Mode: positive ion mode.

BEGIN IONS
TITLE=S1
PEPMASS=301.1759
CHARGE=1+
55.0549 44 C4H7+
57.0704 140 C4H9+
72.0814 999 C4H10N+
85.0653 271 C5H9O+
86.0967 93 C5H12N+
90.0554 610 C3H8NO2+
118.0862 51 C5H12NO2+
132.1610 53
159.0801 62 C11H11O+
173.0599 64 C11H9O2+
183.0804 847 C13H11O+
184.1337 453 C10H18NO2+
211.1109 73
221.2684 247
227.0696 73
255.1031 58
283.1017 53
END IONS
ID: C14H25N2O5+; most likely C14H24N2O5 as [M+H]+. No structure assigned. (p = 0.93). RT = 3.6 min

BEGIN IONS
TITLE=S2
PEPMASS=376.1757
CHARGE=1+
57.0341 33
73.0289 31
85.0289 32
103.0394 166 C4H7O3+
172.0756 192 C11H10NO+
186.0912 64 C12H12NO+
214.0870 81 C13H12NO2+
220.2154 38
220.2417 60
228.1012 34
228.1388 90 C15H18NO+
238.0860 31
240.1375 44
256.0962 37
270.1477 175 C14H22O5+•
274.1074 339 C15H16NO4+
288.1233 50 C16H18NO4+ (C4H8O2 lost)
294.1473 31
302.1746 32
312.1582 69
330.1699 999 C19H24NO4+ (CH2O2 lost)
376.1771 89 precursor
END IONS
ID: C20H26NO6+; most likely C20H25NO6 as [M+H]+. No structure assigned. (p = 0.96). RT = 3.6 min

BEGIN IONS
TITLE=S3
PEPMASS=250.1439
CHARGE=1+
57.0705 163
72.0816 127
79.9804 25
81.0340 49 C5H5O+
85.0654 93 C5H9O+
105.0703 73 C8H9+
107.9363 28
112.9517 24
118.0867 68 C5H12NO2+
120.0809 999 C8H10N+
131.0493 30 C9H7O+
166.0863 514 C9H12NO2+ (C5H8O lost)
167.8959 27
176.0349 43
204.1026 95 C12H14NO2+ (C2H6O lost)
219.7987 147
222.0906 30
232.0962 55
END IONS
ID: Tentative: 2-pentanamido-3-phenylpropanoic acid (C14H19NO3, [M+H]+), CCCCC(=O)NC(Cc1ccccc1)C(=O)O, or a close isomer. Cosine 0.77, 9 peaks. RT = 3.6 min

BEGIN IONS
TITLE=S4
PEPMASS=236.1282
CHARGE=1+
67.0549 280 C5H7+
69.0702 19
82.0657 999 C5H8N+
95.0496 603 C6H7O+
99.0808 174 C6H11O+
108.0811 52 C7H10N+
110.0604 727 C6H8NO+
120.0441 23
124.0757 58 C7H10NO+
127.0755 604 C7H11O2+
131.0854 23
146.0597 29
148.1120 638 C10H14N+ (C3H4O3 lost)
152.0706 869 C8H10NO2+ (C5H8O lost)
158.0967 28
176.1067 96 C11H14NO+ (C2H4O2 lost)
178.0863 27
186.0918 26
192.1014 39
208.1332 544 C12H18NO2+ (CO lost)
218.1174 37
236.1280 136 precursor
END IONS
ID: C13H18NO3+; most likely C13H17NO3 as [M+H]+. No structure assigned. (p = 0.86). RT = 3.7 min

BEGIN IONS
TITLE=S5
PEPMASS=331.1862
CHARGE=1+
57.0705 117 C4H9+
60.0451 426 C2H6NO+
85.0651 131 C5H9O+
86.0970 999 C5H12N+
88.0398 116 C3H6NO2+
106.0502 545 C3H8NO3+
120.0809 90 C8H10N+
196.0752 66
198.1487 151 C11H20NO2+
214.0868 234 C13H12NO2+
220.0556 130
220.0811 235 C8H14NO6+
END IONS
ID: C15H27N2O6+; most likely C15H26N2O6 as [M+H]+. No structure assigned. (p = 0.95). RT = 3.7 min

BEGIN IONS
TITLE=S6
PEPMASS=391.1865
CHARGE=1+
56.0502 19
69.0341 20
83.9668 18
86.0969 67 C5H12N+
114.0554 132 C5H8NO2+
119.0491 102 C8H7O+
136.0757 48 C8H10NO+
147.0441 41 C9H7O2+
163.1322 18
166.0536 27
186.0899 20
204.1010 22
214.0865 150 C13H12NO2+
232.0968 999 C13H14NO3+
242.0794 48
260.0916 403 C14H14NO4+
327.1905 24
END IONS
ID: C20H27N2O6+; most likely C20H26N2O6 as [M+H]+. No structure assigned. Likely class: Carboxylic acids and derivatives. (p = 0.95). RT = 3.6 min

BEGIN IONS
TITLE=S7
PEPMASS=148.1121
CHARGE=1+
67.0547 38 C5H7+ (C5H7N lost)
79.0547 42 C6H7+ (C4H7N lost)
91.0546 82 C7H7+ (C3H7N lost)
93.0709 24 C7H9+ (C3H5N lost)
94.0655 49 C6H8N+ (C4H6 lost)
105.0700 53 C8H9+ (C2H5N lost)
106.0652 26 C7H8N+ (C3H6 lost)
107.0859 123 C8H11+ (C2H3N lost)
107.8797 26
111.9548 22
114.9711 31
118.0649 29 C8H8N+ (C2H6 lost)
120.0814 32 C8H10N+ (C2H4 lost)
130.0289 56
131.0856 178 C10H11+ (NH3 lost)
132.0813 57 C9H10N+ (CH4 lost)
133.0886 190
138.9054 21
146.0963 78
148.1120 999 precursor
END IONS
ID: Ion formula C10H14N+; adduct and structure open. (p = 1.00). RT = 3.6 min

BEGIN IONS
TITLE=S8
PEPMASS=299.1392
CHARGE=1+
60.9874 13
117.0576 34 C8H7N+•
133.0767 20 C8H9N2+
135.0681 61 C8H9NO+•
144.0683 83 C9H8N2+•
149.0472 34 C8H7NO2+•
151.0857 18
162.0788 104 C9H10N2O+•
164.8742 17
167.0579 121 C8H9NO3+•
188.0705 30 C11H10NO2+
190.0739 31 C10H10N2O2+•
208.0839 17
211.0866 35 C13H11N2O+ (C4H8O2 lost)
223.2735 24
235.1225 57
253.1014 23
253.1324 123
281.1286 194 C17H17N2O2+ (H2O lost)
283.0288 22
285.0282 29
299.1388 999 precursor
END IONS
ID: Ion formula C17H19N2O3+; adduct and structure open. (p = 0.99). RT = 3.6 min

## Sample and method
Organisms in the study include: Botrytis cinerea, Bacillus subtilis
Instrument: Q Exactive HF
Sample: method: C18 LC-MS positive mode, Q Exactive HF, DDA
Data set: Botrytis-Bacillus - Interaction
Keywords: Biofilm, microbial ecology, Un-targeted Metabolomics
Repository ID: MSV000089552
